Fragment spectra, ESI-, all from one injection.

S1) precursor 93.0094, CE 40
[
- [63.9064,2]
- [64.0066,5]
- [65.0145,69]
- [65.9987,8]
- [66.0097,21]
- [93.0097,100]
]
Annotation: C4HN2O-; most likely C4H2N2O as [M-H]-. No structure assigned. Estimated probability 0.97. RT = 6.2 min.
Candidates for C4H2N2O [M-H]-, with the chance of each: 29% 2-(hydroxymethylidene)propanedinitrile, N#CC(C#N)=CO; 71% something else
Peak assignments: 93.0097 C4HN2O- precursor; 65.9987 C3NO- loss of HCN; 65.0145 C3HN2- loss of CO

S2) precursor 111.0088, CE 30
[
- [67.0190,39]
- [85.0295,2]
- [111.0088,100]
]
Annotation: C5H3O3-; most likely C5H4O3 as [M-H]-. No structure assigned. Estimated probability 0.93. RT = 6.2 min.
Candidates for C5H4O3 [M-H]-, with the chance of each: 37% 3-Furoic acid, O=C(O)c1ccoc1; 6% 5-oxo-2H-furan-3-carbaldehyde, O=CC1=CC(=O)OC1; 5% 2-Furoic acid, O=C(O)c1ccco1; 52% something else
Peak assignments: 111.0088 C5H3O3- precursor; 67.0190 C4H3O- loss of CO2

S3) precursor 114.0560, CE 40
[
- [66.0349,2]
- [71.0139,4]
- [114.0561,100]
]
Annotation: The ion is C5H8NO2-. Estimated probability 1.00. RT = 6.2 min.
Peak assignments: 114.0561 C5H8NO2- precursor; 71.0139 C3H3O2- loss of C2H5N; 66.0349 C4H4N- loss of CH4O2

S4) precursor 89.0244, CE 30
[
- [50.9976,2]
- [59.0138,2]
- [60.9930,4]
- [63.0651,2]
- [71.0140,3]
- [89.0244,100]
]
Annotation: C3H5O3-; most likely C3H6O3 as [M-H]-. No structure assigned. Estimated probability 0.96. RT = 6.2 min.
Candidates for C3H6O3 [M-H]-, with the chance of each: 37% Dihydroxyacetone, O=C(CO)CO; 5% 2-hydroperoxypropanal, CC(C=O)OO; 4% Glyceraldehyde, O=CC(O)CO; 54% something else
Peak assignments: 89.0244 C3H5O3- precursor; 71.0140 C3H3O2- loss of H2O; 60.9930 CHO3- loss of C2H4; 59.0138 C2H3O2- loss of CH2O

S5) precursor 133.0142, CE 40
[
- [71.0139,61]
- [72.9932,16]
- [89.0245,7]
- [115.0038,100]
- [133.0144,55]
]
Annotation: The ion is C4H5O5-. Likely class: Hydroxy acids and derivatives. Estimated probability 1.00. RT = 6.3 min.
Peak assignments: 133.0144 C4H5O5- precursor; 115.0038 C4H3O4- loss of H2O; 89.0245 C3H5O3- loss of CO2; 72.9932 C2HO3- loss of C2H4O2; 71.0139 C3H3O2- loss of CH2O3

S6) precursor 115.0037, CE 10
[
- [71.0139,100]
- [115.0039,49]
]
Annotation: The ion is C4H3O4-. Estimated probability 1.00. RT = 6.3 min.
Peak assignments: 115.0039 C4H3O4- precursor; 71.0139 C3H3O2- loss of CO2

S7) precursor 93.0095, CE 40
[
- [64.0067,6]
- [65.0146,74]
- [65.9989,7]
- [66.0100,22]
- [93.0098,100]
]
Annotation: C4HN2O-; most likely C4H2N2O as [M-H]-. No structure assigned. Estimated probability 0.97. RT = 6.3 min.
Candidates for C4H2N2O [M-H]-, with the chance of each: 29% 2-(hydroxymethylidene)propanedinitrile, N#CC(C#N)=CO; 71% something else
Peak assignments: 93.0098 C4HN2O- precursor; 65.9989 C3NO- loss of HCN; 65.0146 C3HN2- loss of CO

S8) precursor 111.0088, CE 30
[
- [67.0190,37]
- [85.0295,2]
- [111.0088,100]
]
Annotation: C5H3O3-; most likely C5H4O3 as [M-H]-. No structure assigned. Estimated probability 0.99. RT = 6.3 min.
Candidates for C5H4O3 [M-H]-, with the chance of each: 9% Citraconic anhydride, CC1=CC(=O)OC1=O; 5% 2-Furoic acid, O=C(O)c1ccco1; 4% 4-hydroxy-5-methylidenefuran-2-one, C=C1OC(=O)C=C1O; 4% 3-Furoic acid, O=C(O)c1ccoc1; 3% C=C1C=C(O)C(=O)O1 (in silico); 75% something else
Peak assignments: 111.0088 C5H3O3- precursor; 67.0190 C4H3O- loss of CO2

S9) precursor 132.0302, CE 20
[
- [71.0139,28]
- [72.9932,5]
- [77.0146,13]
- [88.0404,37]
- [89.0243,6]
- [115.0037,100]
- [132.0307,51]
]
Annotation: The ion is C4H6NO4-. Likely class: Carboxylic acids and derivatives. Estimated probability 1.00. RT = 6.3 min.
Peak assignments: 132.0307 C4H6NO4- precursor; 115.0037 C4H3O4- loss of NH3; 89.0243 C3H5O3- loss of HNCO; 88.0404 C3H6NO2- loss of CO2; 72.9932 C2HO3- loss of C2H5NO; 71.0139 C3H3O2- loss of CH3NO2

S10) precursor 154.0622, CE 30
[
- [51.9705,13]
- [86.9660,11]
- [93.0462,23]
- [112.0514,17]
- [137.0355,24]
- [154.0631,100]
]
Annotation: The ion is C6H8N3O2-. Estimated probability 1.00. RT = 6.3 min.
Peak assignments: 154.0631 C6H8N3O2- precursor; 137.0355 C6H5N2O2- loss of NH3; 112.0514 C4H6N3O- loss of C2H2O; 93.0462 C5H5N2- loss of CH3NO2

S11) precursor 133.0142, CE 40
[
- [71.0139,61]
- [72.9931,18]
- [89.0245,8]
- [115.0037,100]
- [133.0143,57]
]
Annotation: The ion is C4H5O5-. Likely class: Hydroxy acids and derivatives. Estimated probability 1.00. RT = 6.3 min.
Peak assignments: 133.0143 C4H5O5- precursor; 115.0037 C4H3O4- loss of H2O; 89.0245 C3H5O3- loss of CO2; 72.9931 C2HO3- loss of C2H4O2; 71.0139 C3H3O2- loss of CH2O3

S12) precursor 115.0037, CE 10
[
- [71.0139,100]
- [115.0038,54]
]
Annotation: The ion is C4H3O4-. Estimated probability 1.00. RT = 6.3 min.
Peak assignments: 115.0038 C4H3O4- precursor; 71.0139 C3H3O2- loss of CO2

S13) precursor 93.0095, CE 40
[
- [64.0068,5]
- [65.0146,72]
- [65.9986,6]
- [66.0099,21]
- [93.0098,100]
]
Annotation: C4HN2O-; most likely C4H2N2O as [M-H]-. No structure assigned. Estimated probability 0.97. RT = 6.4 min.
Candidates for C4H2N2O [M-H]-, with the chance of each: 29% 2-(hydroxymethylidene)propanedinitrile, N#CC(C#N)=CO; 71% something else
Peak assignments: 93.0098 C4HN2O- precursor; 65.9986 C3NO- loss of HCN; 65.0146 C3HN2- loss of CO

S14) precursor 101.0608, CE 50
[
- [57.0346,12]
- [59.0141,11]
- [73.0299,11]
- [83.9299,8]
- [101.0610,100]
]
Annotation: C5H9O2-; most likely C5H10O2 as [M-H]-. No structure assigned. Estimated probability 0.95. RT = 6.4 min.
Candidates for C5H10O2 [M-H]-, with the chance of each: 17% 2-methylbutanoate, CCC(C)C(=O)O; 9% Pivalic acid, CC(C)(C)C(=O)O; 6% Ethyl propionate, CCOC(=O)CC; 68% something else
Peak assignments: 101.0610 C5H9O2- precursor; 73.0299 C3H5O2- loss of C2H4; 59.0141 C2H3O2- loss of C3H6; 57.0346 C3H5O- loss of C2H4O

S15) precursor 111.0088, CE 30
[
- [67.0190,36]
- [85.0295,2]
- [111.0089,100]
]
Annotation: C5H3O3-; most likely C5H4O3 as [M-H]-. No structure assigned. Estimated probability 0.99. RT = 6.4 min.
Candidates for C5H4O3 [M-H]-, with the chance of each: 9% Citraconic anhydride, CC1=CC(=O)OC1=O; 5% 2-Furoic acid, O=C(O)c1ccco1; 4% 4-hydroxy-5-methylidenefuran-2-one, C=C1OC(=O)C=C1O; 4% 3-Furoic acid, O=C(O)c1ccoc1; 3% C=C1C=C(O)C(=O)O1 (in silico); 75% something else
Peak assignments: 111.0089 C5H3O3- precursor; 67.0190 C4H3O- loss of CO2

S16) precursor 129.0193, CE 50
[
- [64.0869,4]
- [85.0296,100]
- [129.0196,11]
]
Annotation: The ion is C5H5O4-. This ion alone may not settle the call. Estimated probability 0.98. RT = 6.4 min.
Peak assignments: 129.0196 C5H5O4- precursor; 85.0296 C4H5O2- loss of CO2

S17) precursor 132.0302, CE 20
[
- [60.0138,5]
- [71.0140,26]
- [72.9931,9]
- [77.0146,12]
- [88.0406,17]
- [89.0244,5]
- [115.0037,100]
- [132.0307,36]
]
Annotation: The ion is C4H6NO4-. Likely class: Carboxylic acids and derivatives. Estimated probability 1.00. RT = 6.4 min.
Peak assignments: 132.0307 C4H6NO4- precursor; 115.0037 C4H3O4- loss of NH3; 89.0244 C3H5O3- loss of HNCO; 88.0406 C3H6NO2- loss of CO2; 72.9931 C2HO3- loss of C2H5NO; 71.0140 C3H3O2- loss of CH3NO2

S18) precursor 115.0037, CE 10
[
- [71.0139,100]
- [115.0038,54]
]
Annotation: The ion is C4H3O4-. Estimated probability 1.00. RT = 6.4 min.
Peak assignments: 115.0038 C4H3O4- precursor; 71.0139 C3H3O2- loss of CO2

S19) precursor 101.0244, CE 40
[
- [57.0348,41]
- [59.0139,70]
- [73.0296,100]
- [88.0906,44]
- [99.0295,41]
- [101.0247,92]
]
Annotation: The ion is C4H5O3-. Estimated probability 1.00. RT = 6.5 min.
Peak assignments: 101.0247 C4H5O3- precursor; 73.0296 C3H5O2- loss of CO; 59.0139 C2H3O2- loss of C2H2O; 57.0348 C3H5O- loss of CO2

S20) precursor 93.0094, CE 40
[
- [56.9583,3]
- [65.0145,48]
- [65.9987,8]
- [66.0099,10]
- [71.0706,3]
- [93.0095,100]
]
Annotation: C4HN2O-; most likely C4H2N2O as [M-H]-. No structure assigned. Estimated probability 0.96. RT = 6.5 min.
Candidates for C4H2N2O [M-H]-, with the chance of each: 28% 2-(hydroxymethylidene)propanedinitrile, N#CC(C#N)=CO; 72% something else
Peak assignments: 93.0095 C4HN2O- precursor; 65.9987 C3NO- loss of HCN; 65.0145 C3HN2- loss of CO

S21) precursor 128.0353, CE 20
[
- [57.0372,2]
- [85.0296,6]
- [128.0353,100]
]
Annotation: The ion is C5H6NO3-. Estimated probability 1.00. RT = 6.5 min.
Peak assignments: 128.0353 C5H6NO3- precursor; 85.0296 C4H5O2- loss of HNCO

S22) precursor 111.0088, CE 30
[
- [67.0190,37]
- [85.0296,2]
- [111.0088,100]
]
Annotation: C5H3O3-; most likely C5H4O3 as [M-H]-. No structure assigned. Estimated probability 0.99. RT = 6.5 min.
Candidates for C5H4O3 [M-H]-, with the chance of each: 9% Citraconic anhydride, CC1=CC(=O)OC1=O; 5% 2-Furoic acid, O=C(O)c1ccco1; 4% 4-hydroxy-5-methylidenefuran-2-one, C=C1OC(=O)C=C1O; 4% 3-Furoic acid, O=C(O)c1ccoc1; 3% C=C1C=C(O)C(=O)O1 (in silico); 75% something else
Peak assignments: 111.0088 C5H3O3- precursor; 67.0190 C4H3O- loss of CO2

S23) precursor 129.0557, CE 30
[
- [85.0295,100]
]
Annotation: The ion is C6H9O3-. Estimated probability 1.00. RT = 6.5 min.
Peak assignments: 85.0295 C4H5O2- loss of C2H4O

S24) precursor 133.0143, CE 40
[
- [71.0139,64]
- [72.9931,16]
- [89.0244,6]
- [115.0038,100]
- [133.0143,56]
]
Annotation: The ion is C4H5O5-. Likely class: Hydroxy acids and derivatives. Estimated probability 1.00. RT = 6.5 min.
Peak assignments: 133.0143 C4H5O5- precursor; 115.0038 C4H3O4- loss of H2O; 89.0244 C3H5O3- loss of CO2; 72.9931 C2HO3- loss of C2H4O2; 71.0139 C3H3O2- loss of CH2O3

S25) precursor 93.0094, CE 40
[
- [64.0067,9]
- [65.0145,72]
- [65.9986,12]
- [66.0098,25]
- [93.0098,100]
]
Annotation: C4HN2O-; most likely C4H2N2O as [M-H]-. No structure assigned. Estimated probability 0.97. RT = 6.6 min.
Candidates for C4H2N2O [M-H]-, with the chance of each: 29% 2-(hydroxymethylidene)propanedinitrile, N#CC(C#N)=CO; 71% something else
Peak assignments: 93.0098 C4HN2O- precursor; 65.9986 C3NO- loss of HCN; 65.0145 C3HN2- loss of CO; 64.0067 C3N2-•

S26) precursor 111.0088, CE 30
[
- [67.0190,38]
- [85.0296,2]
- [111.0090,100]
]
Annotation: C5H3O3-; most likely C5H4O3 as [M-H]-. No structure assigned. Estimated probability 0.99. RT = 6.6 min.
Candidates for C5H4O3 [M-H]-, with the chance of each: 9% Citraconic anhydride, CC1=CC(=O)OC1=O; 5% 2-Furoic acid, O=C(O)c1ccco1; 4% 4-hydroxy-5-methylidenefuran-2-one, C=C1OC(=O)C=C1O; 4% 3-Furoic acid, O=C(O)c1ccoc1; 3% C=C1C=C(O)C(=O)O1 (in silico); 75% something else
Peak assignments: 111.0090 C5H3O3- precursor; 67.0190 C4H3O- loss of CO2

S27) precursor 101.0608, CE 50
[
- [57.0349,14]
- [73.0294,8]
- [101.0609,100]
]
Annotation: C5H9O2-; most likely C5H10O2 as [M-H]-. No structure assigned. Estimated probability 0.96. RT = 6.6 min.
Candidates for C5H10O2 [M-H]-, with the chance of each: 12% isovalerate, CC(C)CC(=O)O; 8% 2-methylbutanoate, CCC(C)C(=O)O; 6% Pivalic acid, CC(C)(C)C(=O)O; 74% something else
Peak assignments: 101.0609 C5H9O2- precursor; 73.0294 C3H5O2- loss of C2H4; 57.0349 C3H5O- loss of C2H4O

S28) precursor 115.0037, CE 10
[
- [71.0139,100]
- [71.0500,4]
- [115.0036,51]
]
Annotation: The ion is C4H3O4-. Estimated probability 1.00. RT = 6.6 min.
Peak assignments: 115.0036 C4H3O4- precursor; 71.0139 C3H3O2- loss of CO2

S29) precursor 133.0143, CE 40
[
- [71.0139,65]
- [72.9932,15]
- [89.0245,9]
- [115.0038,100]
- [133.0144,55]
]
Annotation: [M-H]- of Malic acid (C4H6O5); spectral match. O=C(O)CC(O)C(=O)O. Belongs to Organic acids and derivatives / Hydroxy acids and derivatives. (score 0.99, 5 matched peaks). RT = 6.6 min.
Peak assignments: 133.0144 C4H5O5- precursor; 115.0038 C4H3O4- loss of H2O; 89.0245 C3H5O3- loss of CO2; 72.9932 C2HO3- loss of C2H4O2; 71.0139 C3H3O2- loss of CH2O3

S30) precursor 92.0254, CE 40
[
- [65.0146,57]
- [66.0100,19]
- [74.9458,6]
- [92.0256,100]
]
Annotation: C4H2N3-; most likely C4H3N3 as [M-H]-. No structure assigned. Estimated probability 0.92. RT = 6.6 min.
Peak assignments: 92.0256 C4H2N3- precursor; 65.0146 C3HN2- loss of HCN

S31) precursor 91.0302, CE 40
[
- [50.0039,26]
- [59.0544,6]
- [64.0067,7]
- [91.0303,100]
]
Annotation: C5H3N2-; most likely C5H4N2 as [M-H]-. No structure assigned. Estimated probability 0.91. RT = 6.6 min.
Candidates for C5H4N2 [M-H]-, with the chance of each: 28% Pyrrole-2-carbonitrile, N#Cc1ccc[nH]1; 5% 2-ethylidenepropanedinitrile, CC=C(C#N)C#N; 67% something else
Peak assignments: 91.0303 C5H3N2- precursor; 64.0067 C3N2-•; 50.0039 C3N- loss of C2H3N

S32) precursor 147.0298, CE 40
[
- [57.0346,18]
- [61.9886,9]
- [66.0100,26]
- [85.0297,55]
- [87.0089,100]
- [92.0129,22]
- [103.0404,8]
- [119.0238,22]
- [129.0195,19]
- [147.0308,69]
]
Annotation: The ion is C5H7O5-. Estimated probability 1.00. RT = 6.7 min.
Peak assignments: 147.0308 C5H7O5- precursor; 129.0195 C5H5O4- loss of H2O; 103.0404 C4H7O3- loss of CO2; 87.0089 C3H3O3- loss of C2H4O2; 85.0297 C4H5O2- loss of CH2O3; 57.0346 C3H5O- loss of C2H2O4

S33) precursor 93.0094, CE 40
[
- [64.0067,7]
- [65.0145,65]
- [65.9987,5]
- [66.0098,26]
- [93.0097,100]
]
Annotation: C4HN2O-; most likely C4H2N2O as [M-H]-. No structure assigned. Estimated probability 0.97. RT = 6.7 min.
Candidates for C4H2N2O [M-H]-, with the chance of each: 29% 2-(hydroxymethylidene)propanedinitrile, N#CC(C#N)=CO; 71% something else
Peak assignments: 93.0097 C4HN2O- precursor; 65.9987 C3NO- loss of HCN; 65.0145 C3HN2- loss of CO; 64.0067 C3N2-•

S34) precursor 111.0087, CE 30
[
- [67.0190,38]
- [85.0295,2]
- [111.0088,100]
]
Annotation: C5H3O3-; most likely C5H4O3 as [M-H]-. No structure assigned. Estimated probability 0.99. RT = 6.7 min.
Candidates for C5H4O3 [M-H]-, with the chance of each: 9% Citraconic anhydride, CC1=CC(=O)OC1=O; 5% 2-Furoic acid, O=C(O)c1ccco1; 4% 4-hydroxy-5-methylidenefuran-2-one, C=C1OC(=O)C=C1O; 4% 3-Furoic acid, O=C(O)c1ccoc1; 3% C=C1C=C(O)C(=O)O1 (in silico); 75% something else
Peak assignments: 111.0088 C5H3O3- precursor; 67.0190 C4H3O- loss of CO2

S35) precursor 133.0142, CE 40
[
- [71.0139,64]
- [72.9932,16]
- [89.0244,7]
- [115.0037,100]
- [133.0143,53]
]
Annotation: The ion is C4H5O5-. Likely class: Hydroxy acids and derivatives. Estimated probability 1.00. RT = 6.7 min.
Peak assignments: 133.0143 C4H5O5- precursor; 115.0037 C4H3O4- loss of H2O; 89.0244 C3H5O3- loss of CO2; 72.9932 C2HO3- loss of C2H4O2; 71.0139 C3H3O2- loss of CH2O3

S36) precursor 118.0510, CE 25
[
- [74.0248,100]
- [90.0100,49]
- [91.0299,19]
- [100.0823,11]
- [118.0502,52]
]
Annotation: C4H8NO3-; most likely C4H9NO3 as [M-H]-. No structure assigned. Estimated probability 0.96. RT = 6.7 min.
Candidates for C4H9NO3 [M-H]-, with the chance of each: 37% threonine, CC(O)C(N)C(=O)O; 6% O-methylserine, COCC(N)C(=O)O; 57% something else
Peak assignments: 118.0502 C4H8NO3- precursor; 74.0248 C2H4NO2- loss of C2H4O

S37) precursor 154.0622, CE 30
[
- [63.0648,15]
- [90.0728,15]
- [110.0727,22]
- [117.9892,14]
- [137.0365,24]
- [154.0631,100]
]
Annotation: The ion is C6H8N3O2-. Estimated probability 1.00. RT = 6.7 min.
Peak assignments: 154.0631 C6H8N3O2- precursor; 137.0365 C6H5N2O2- loss of NH3; 110.0727 C5H8N3- loss of CO2

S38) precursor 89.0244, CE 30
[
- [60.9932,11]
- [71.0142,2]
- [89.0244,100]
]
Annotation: C3H5O3-; most likely C3H6O3 as [M-H]-. No structure assigned. Estimated probability 0.96. RT = 6.7 min.
Candidates for C3H6O3 [M-H]-, with the chance of each: 8% Lactic acid, CC(O)C(=O)O; 7% 3-methyloxirane-2,2-diol, CC1OC1(O)O; 4% Dihydroxyacetone, O=C(CO)CO; 81% something else
Peak assignments: 89.0244 C3H5O3- precursor; 71.0142 C3H3O2- loss of H2O; 60.9932 CHO3- loss of C2H4

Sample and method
MS platform: Thermo Orbitrap Exploris 120
Run details: run type: pooled QC; chromatography: HILIC; Atlantis Premier BEH Z-HILIC Column (2.1 × 100 mm, 1.7 μm); material: Tumor cells
Project: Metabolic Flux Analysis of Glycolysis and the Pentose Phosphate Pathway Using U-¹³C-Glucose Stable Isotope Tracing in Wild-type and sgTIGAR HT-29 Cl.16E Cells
